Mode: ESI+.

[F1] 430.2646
87.0441  23 = C4H7O2+, 89.0597  60 = C4H9O2+, 99.0442  1, 103.0389  100 = C4H7O3+, 103.0752  4 = C5H11O2+, 107.0702  3, 119.0703  2, 121.0858  3, 131.0702  14 = C6H11O3+, 133.0858  60 = C6H13O3+, 147.0651  15 = C6H11O4+, 163.0963  7 = C7H15O4+, 175.0963  8 = C8H15O4+, 177.1120  24 = C8H17O4+, 191.0911  11 = C8H15O5+, 195.1232  1, 207.1224  7 = C9H19O5+, 219.1223  2, 221.1387  3, 235.1173  11 = C10H19O6+, 239.1491  1, 251.1477  2, 253.1297  1, 253.1630  2, 269.1592  3, 279.1446  3, 283.1745  3, 297.1539  3, 323.1701  2, 327.2016  1, 339.2013  8 = C15H31O8+ loss of C3H9NO2, 341.1806  2, 367.1961  6 = C16H31O9+ loss of C2H9NO, 385.2065  61 = C16H33O10+ loss of C2H7N, 430.2677  24 = precursor
Best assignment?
Ion C18H40NO10+, likely [M+NH4]+ of C18H36O10; structure open. Retention time: 220 s.
Possible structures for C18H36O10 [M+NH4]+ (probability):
CCOC(=O)COCCOCCOCCOCCOCCOCCOCCO, p=35%
COC(=O)CCOCCOCCOCCOCCOCCOCCOCCO, p=13%
other, p=52%

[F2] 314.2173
87.0438  6 = C4H7O2+, 88.0393  12, 89.0597  75 = C4H9O2+, 95.0490  5 = C6H7O+, 103.0753  100 = C5H11O2+, 109.0641  4, 112.0751  4, 115.0748  4 = C6H11O2+, 119.0851  4 = C9H11+, 124.1120  11, 133.0857  46 = C6H13O3+, 135.0800  4 = C9H11O+, 147.1015  27 = C7H15O3+, 147.1131  4, 151.0753  4, 165.0910  4, 177.1122  13, 205.1213  4, 210.0915  5, 215.1067  4, 233.1165  5, 251.1286  4, 255.1131  4, 256.1898  6, 261.1122  8, 261.1477  5, 268.1648  4, 273.1214  8, 278.1392  5, 278.2112  5, 279.1213  14, 296.1484  8, 296.1850  15, 296.2204  8, 297.1361  7, 297.1909  67 = C13H29O7+ loss of NH3
What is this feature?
Ion C13H32NO7+, likely [M+NH4]+ of C13H28O7; structure open. Retention time: 221 s.
Possible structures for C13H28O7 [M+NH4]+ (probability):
hexaethylene glycol monomethyl ether, COCCOCCOCCOCCOCCOCCO, p=46%
other, p=54%

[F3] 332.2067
81.0702  3, 83.0493  3, 88.0393  57 = C3H6NO2+, 93.0698  4 = C7H9+, 95.0492  3, 95.0856  3, 97.0648  5 = C6H9O+, 105.0699  3, 107.0856  3, 115.0754  4, 121.1011  3, 124.0758  3, 131.0857  3, 133.1010  12 = C10H13+, 139.1116  15 = C9H15O+, 142.0863  4, 147.1166  7 = C11H15+, 149.0598  14 = C9H9O2+, 151.1119  5 = C10H15O+, 165.1271  4 = C11H17O+, 169.1222  5 = C10H17O2+, 173.1324  5 = C13H17+, 191.1429  5 = C13H19O+, 200.1275  5 = C10H18NO3+, 209.1534  16 = C13H21O2+, 226.1439  6 = C12H20NO3+, 227.1642  12 = C13H23O3+, 234.1496  3, 236.1644  6 = C14H22NO2+ loss of C2H8O4, 252.1591  17 = C14H22NO3+ loss of C2H8O3, 260.1650  3, 278.1748  9 = C16H24NO3+ loss of 3 H2O, 291.1340  17, 296.1858  44 = C16H26NO4+ loss of 2 H2O, 297.1312  3, 314.1969  100 = C16H28NO5+ loss of H2O
What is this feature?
Ion C16H30NO6+, likely [M+H]+ of C16H29NO6; structure open. Retention time: 221 s.

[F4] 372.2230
87.0439  1, 89.0597  10 = C4H9O2+, 99.0440  100 = C5H7O2+, 103.0388  3, 117.0545  12 = C5H9O3+, 131.0858  1, 133.0857  6 = C6H13O3+, 140.1070  2, 143.0258  2, 161.0808  8 = C7H13O4+, 177.1118  1, 205.1072  2, 249.1322  2, 273.1475  1, 291.1583  1, 301.1438  1, 319.1188  1, 319.1532  2, 331.1247  2, 337.1296  2, 337.1907  4, 354.1413  1, 354.1816  2, 354.2279  2, 355.1378  2, 355.1987  4, 372.2198  21 = precursor
What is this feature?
Ion C15H34NO9+, likely [M+NH4]+ of C15H30O9; structure open. Likely class: Carboxylic acids and derivatives. Retention time: 221 s.

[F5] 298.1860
81.0700  1, 83.0492  1, 87.0441  100 = C4H7O2+, 89.0596  5 = C4H9O2+, 93.0697  1, 107.0857  1, 117.0546  1, 119.0853  1, 124.0756  1, 133.0858  3, 195.0584  1, 196.1697  2, 230.1389  4, 236.1280  1, 252.1235  1, 253.1539  1, 262.1447  2, 263.1278  1, 280.1174  1, 280.1581  2, 280.2253  2, 281.1550  7
What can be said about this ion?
Ion C12H28NO7+, likely [M+NH4]+ of C12H24O7; structure open. Retention time: 222 s.

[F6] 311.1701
87.0440  4, 89.0597  28 = C4H9O2+, 95.0491  1, 99.0440  2, 103.0388  5 = C4H7O3+, 103.0752  8 = C5H11O2+, 107.0854  1, 109.0647  2, 114.0913  5, 117.0545  100 = C5H9O3+, 119.0854  2, 123.0802  2, 124.0755  5, 131.1176  3, 133.0857  14 = C6H13O3+, 145.1011  2, 159.1168  2, 161.0807  5 = C7H13O4+, 161.0957  2, 173.0964  2, 177.0912  2, 177.1122  3, 187.1116  2, 209.1169  2, 229.1219  3, 233.1176  2, 237.1118  2, 243.1702  4, 247.1339  2, 248.1282  2, 266.1375  2, 275.1310  4, 276.1242  3, 293.1087  2, 293.1454  7, 294.1341  3
What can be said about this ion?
Ion C13H27O8+, likely [M+H]+ of C13H26O8; structure open. Retention time: 225 s.

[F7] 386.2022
87.0440  16 = C4H7O2+, 89.0596  9 = C4H9O2+, 95.0491  2, 99.0439  100 = C5H7O2+, 103.0389  10 = C4H7O3+, 103.0753  11 = C5H11O2+, 113.0595  1, 115.0388  1, 117.0545  24 = C5H9O3+, 131.0700  4, 133.0858  6 = C6H13O3+, 136.0756  3, 141.0544  3, 147.0655  2, 147.1017  3, 161.0808  17 = C7H13O4+, 163.0963  2, 175.0961  3, 177.1123  1, 203.0917  2, 205.1066  8 = C9H17O5+, 219.1226  1, 247.1182  3, 249.1331  7 = C11H21O6+, 287.1286  2, 293.1591  7 = C13H25O7+ loss of C2H7NO3, 305.1607  9, 307.1762  2, 323.1706  25 = C14H27O8+ loss of CH5NO2, 333.1335  2, 333.1690  1, 345.1377  3, 351.1434  3, 368.1628  1, 369.1489  1, 386.1970  11
Annotation?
Ion C15H32NO10+, likely [M+NH4]+ of C15H28O10; structure open. Retention time: 226 s.

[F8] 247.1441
93.0697  1, 95.0855  1, 109.0647  1, 121.0646  1, 131.0851  1, 145.1008  1, 159.0805  1, 186.1150  1, 187.1236  3 = C12H15N2+ loss of C2H4O2, 188.1306  2, 201.1404  2, 202.0860  1, 203.1541  10 = C13H19N2+ loss of CO2, 206.1171  1, 213.1017  1, 214.1098  3 = C13H14N2O+•, 229.1043  5, 229.1333  28 = C14H17N2O+ loss of H2O, 230.1171  1, 232.1205  5 = C13H16N2O2+•, 247.1440  100 = precursor
Annotation?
The ion is C14H19N2O2+. Retention time: 228 s.

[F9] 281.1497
85.0284  5 = C4H5O2+, 95.0494  3 = C6H7O+, 96.0806  5 = C6H10N+, 97.0649  3 = C6H9O+, 98.0964  4 = C6H12N+, 99.0442  3 = C5H7O2+, 105.0702  3 = C8H9+, 109.0647  5 = C7H9O+, 119.0859  3 = C9H11+, 122.0600  7 = C7H8NO+, 124.0755  14 = C7H10NO+, 125.0600  3 = C7H9O2+, 131.0859  3 = C10H11+, 138.0915  3 = C8H12NO+, 140.0709  3 = C7H10NO2+, 145.1015  3 = C11H13+, 147.0805  3 = C10H11O+, 157.1016  3 = C12H13+, 161.0966  3 = C11H13O+, 171.1175  3 = C13H15+, 175.1114  5 = C12H15O+, 177.0915  3 = C11H13O2+, 190.1228  5 = C12H16NO+ loss of C2H5NO3, 193.1219  6 = C12H17O2+ loss of C2H4N2O2, 203.1068  5 = C13H15O2+ loss of CH6N2O2, 208.1333  10 = C12H18NO2+ loss of C2H3NO2, 217.1224  5, 218.1187  3, 222.1133  3, 236.1276  13 = C13H18NO3+ loss of CH3NO, 245.1185  6, 246.1122  7 = C14H16NO3+ loss of H2O + NH3, 253.1546  12 = C13H21N2O3+ loss of CO, 263.1385  14 = C14H19N2O3+ loss of H2O, 264.1223  15 = C14H18NO4+ loss of NH3, 281.1501  100 = precursor
Identity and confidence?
The ion is C14H21N2O4+. Retention time: 229 s.

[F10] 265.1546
81.0701  2 = C6H9+, 93.0699  2 = C7H9+, 105.0700  2 = C8H9+, 109.0648  2 = C7H9O+, 119.0856  2 = C9H11+, 124.0759  3 = C7H10NO+, 133.1010  2 = C10H13+, 135.0807  2 = C9H11O+, 145.1014  2 = C11H13+, 147.0806  2 = C10H11O+, 149.1199  8 = C10H15N+•, 150.0912  2 = C9H12NO+, 150.1274  2 = C10H16N+, 159.1164  4 = C12H15+, 161.0959  3 = C11H13O+, 163.0753  2 = C10H11O2+, 163.1120  2 = C11H15O+, 187.1124  3 = C13H15O+ loss of CH6N2O2, 189.0906  2 = C12H13O2+ loss of C2H8N2O, 192.1019  3 = C11H14NO2+ loss of C3H7NO, 201.1256  3, 204.1388  4 = C13H18NO+ loss of CH3NO2, 205.1207  4, 206.1180  2 = C12H16NO2+ loss of C2H5NO, 209.1284  2 = C11H17N2O2+ loss of C3H4O, 219.1497  20 = C13H19N2O+ loss of CH2O2, 220.1332  4 = C13H18NO2+ loss of CH3NO, 222.1485  9 = C13H20NO2+ loss of HNCO, 224.1291  4, 229.0977  3, 229.1233  3, 229.1592  2, 247.1079  4, 247.1463  13, 248.1273  5 = C14H18NO3+ loss of NH3, 265.1552  100 = precursor
Annotation?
The ion is C14H21N2O3+. Retention time: 231 s.

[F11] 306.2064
93.0699  1, 99.0800  1, 124.0757  1, 125.0959  1, 136.0753  1 = C8H10NO+, 143.1061  1 = C8H15O2+, 149.0959  1, 162.1276  2 = C11H16N+, 188.1429  2 = C13H18N+, 190.1222  2 = C12H16NO+, 216.1382  1 = C14H18NO+ loss of C4H10O2, 253.1430  1, 260.2006  15 = C17H26NO+ loss of CH2O2, 261.1236  1, 265.1166  1, 265.1529  2, 270.1848  1, 288.1385  1, 288.1619  1, 288.1949  8 = C18H26NO2+ loss of H2O, 306.2058  100 = precursor
What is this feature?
Ion C18H28NO3+, likely [M+H]+ of C18H27NO3; structure open. Retention time: 232 s.

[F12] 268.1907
84.0808  1 = C5H10N+, 87.0440  1 = C4H7O2+, 89.0595  1, 93.0699  1 = C7H9+, 95.0492  1 = C6H7O+, 101.0596  4 = C5H9O2+, 105.0700  1 = C8H9+, 107.0853  1 = C8H11+, 110.0599  1 = C6H8NO+, 117.0545  1 = C5H9O3+, 121.1008  1 = C9H13+, 123.0803  1 = C8H11O+, 124.0758  1 = C7H10NO+, 126.0908  1 = C7H12NO+, 135.0802  1 = C9H11O+, 136.0753  1 = C8H10NO+, 136.1119  1 = C9H14N+, 145.1010  1 = C11H13+, 147.1166  1 = C11H15+, 153.1015  2, 166.0859  1 = C9H12NO2+, 186.1123  10 = C9H16NO3+ loss of C6H10, 191.1059  1 = C12H15O2+ loss of C3H11NO, 206.1176  1 = C12H16NO2+ loss of C3H10O, 208.1329  1 = C12H18NO2+ loss of C3H8O, 208.1698  5 = C13H22NO+ loss of C2H4O2, 223.1439  1, 232.0964  1, 232.1353  2, 233.1187  1, 250.1064  1, 250.1479  4, 250.1806  4 = C15H24NO2+ loss of H2O, 250.2169  1, 251.1361  1, 268.1907  100 = precursor
Best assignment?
Ion C15H26NO3+, likely [M+H]+ of C15H25NO3; structure open. Retention time: 233 s.

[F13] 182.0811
91.0542  3, 108.0806  2, 116.0493  2, 118.0648  1, 122.0599  4 = C7H8NO+ loss of C2H4O2, 124.0756  3, 136.0756  7 = C8H10NO+ loss of CH2O2, 137.0960  1, 140.1068  1, 154.0861  7 = C8H12NO2+ loss of CO, 164.0704  100 = C9H10NO2+ loss of H2O, 164.1064  5, 182.0810  65 = precursor
What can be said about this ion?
Ion C9H12NO3+, likely [M+H]+ of C9H11NO3; structure open. Retention time: 233 s.

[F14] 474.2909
87.0441  22 = C4H7O2+, 89.0597  66 = C4H9O2+, 103.0389  100 = C4H7O3+, 103.0752  4 = C5H11O2+, 107.0701  2, 113.0597  1, 117.0908  2, 119.0703  2, 121.0855  3, 130.0858  1, 131.0702  13 = C6H11O3+, 133.0858  68 = C6H13O3+, 147.0651  17 = C6H11O4+, 147.1011  1, 163.0968  4 = C7H15O4+, 175.0965  10 = C8H15O4+, 177.1120  25 = C8H17O4+, 191.0910  9 = C8H15O5+, 207.1223  7 = C9H19O5+, 219.1228  3, 221.1380  4, 235.1175  13 = C10H19O6+, 239.1491  1, 251.1486  1, 269.1593  2, 279.1440  4, 283.1749  2, 297.1540  2, 323.1683  3, 327.2025  2, 341.1822  3, 383.2276  5 = C17H35O9+ loss of C3H9NO2, 385.2091  2, 411.2214  4 = C18H35O10+ loss of C2H9NO, 429.2328  45 = C18H37O11+ loss of C2H7N, 474.2932  29 = precursor
Which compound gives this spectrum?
Ion C20H44NO11+, likely [M+NH4]+ of C20H40O11; structure open. Retention time: 236 s.
Possible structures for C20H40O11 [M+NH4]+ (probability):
CCOC(=O)COCCOCCOCCOCCOCCOCCOCCOCCO (in silico), p=19%
other, p=81%

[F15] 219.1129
107.0852  1, 130.0650  2, 132.0444  2, 132.0806  5 = C9H10N+ loss of C3H5NO2, 159.0916  79 = C10H11N2+ loss of C2H4O2, 160.0755  100 = C10H10NO+ loss of C2H5NO, 177.1021  46 = C10H13N2O+ loss of C2H2O, 201.0654  4, 201.1022  24 = C12H13N2O+ loss of H2O, 201.1385  5, 219.1130  45 = precursor
Identity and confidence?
Ion C12H15N2O2+, likely [M+H]+ of C12H14N2O2; structure open. Likely class: Indoles and derivatives. Retention time: 236 s.
Possible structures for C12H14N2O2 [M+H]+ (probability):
N-Acetylserotonin, CC(=O)NCCc1c[nH]c2ccc(O)cc12, p=11%
3a-acetoxyl-1,2,3,3a,8,8a-hexahydropyrrolo-[2,3-b]indol, CC(=O)OC12CCNC1Nc1ccccc12, p=3%
other, p=86%

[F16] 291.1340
81.0700  2, 97.0647  2, 105.0697  2, 109.0648  2, 121.0649  2, 122.0595  4 = C7H8NO+, 123.0804  2, 124.0756  17 = C7H10NO+, 133.1007  2, 145.1012  3 = C11H13+, 146.0598  3, 152.0707  2, 157.1010  3, 159.1168  5 = C12H15+, 160.0760  2, 162.0913  3 = C10H12NO+, 173.0963  2, 175.1116  3, 184.1119  2, 185.0962  2, 200.1067  6 = C13H14NO+ loss of C2H5NO3, 202.1223  5 = C13H16NO+ loss of C2H3NO3, 212.1060  5 = C14H14NO+ loss of CH5NO3, 228.1018  10 = C14H14NO2+ loss of CH5NO2, 230.1178  9 = C14H16NO2+ loss of CH3NO2, 235.1081  2, 243.0431  2, 245.1285  74 = C14H17N2O2+ loss of CH2O2, 246.1118  12 = C14H16NO3+ loss of CH3NO, 247.1428  4, 250.1440  3, 255.1115  2, 273.1234  61 = C15H17N2O3+ loss of H2O, 273.1555  7, 274.1068  26 = C15H16NO4+ loss of NH3, 291.1337  100 = precursor
What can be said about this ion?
The ion is C15H19N2O4+. Retention time: 237 s.

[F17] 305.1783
79.0543  3, 81.0700  6 = C6H9+, 87.0439  1, 93.0698  1, 95.0855  2, 97.1010  1, 99.0804  100 = C6H11O+, 101.0597  32 = C5H9O2+, 103.0388  1, 107.0854  7 = C8H11+, 121.1012  2, 123.1168  2, 125.0961  4 = C8H13O+, 136.0752  1, 138.0916  1, 143.1065  30 = C8H15O2+, 149.0959  4, 161.1069  4, 167.1067  2, 225.1483  3, 243.1590  60 = C13H23O4+ loss of C2H6S, 259.1098  2, 259.1400  1, 261.1604  2, 264.1194  2, 287.1009  2, 287.1361  4, 287.1676  2
What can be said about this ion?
Formula only (level 4): C15H28O4S, [M+H]+. Retention time: 237 s.

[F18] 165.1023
79.0543  2, 95.0853  1, 106.0646  1, 119.0854  3, 123.0803  2, 124.0756  70 = C7H10NO+ loss of C2H3N, 138.0914  2, 147.0914  100 = C9H11N2+ loss of H2O, 152.0704  63, 165.1021  93 = precursor
Best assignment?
The ion is C9H13N2O+. Retention time: 238 s.

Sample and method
Source given for the study: environmental samples
Instrument: Q Exactive
Preparation in this study: PPL solid-phase extraction of seawater DOM acidified to different pH; non-targeted LC-MS/MS on Q Exactive.
This injection: material: seawater dissolved organic matter; extract: PPL solid-phase extraction at pH 6; setting: coastal pier, seawater; treatment: sample pH 6 before extraction
Study: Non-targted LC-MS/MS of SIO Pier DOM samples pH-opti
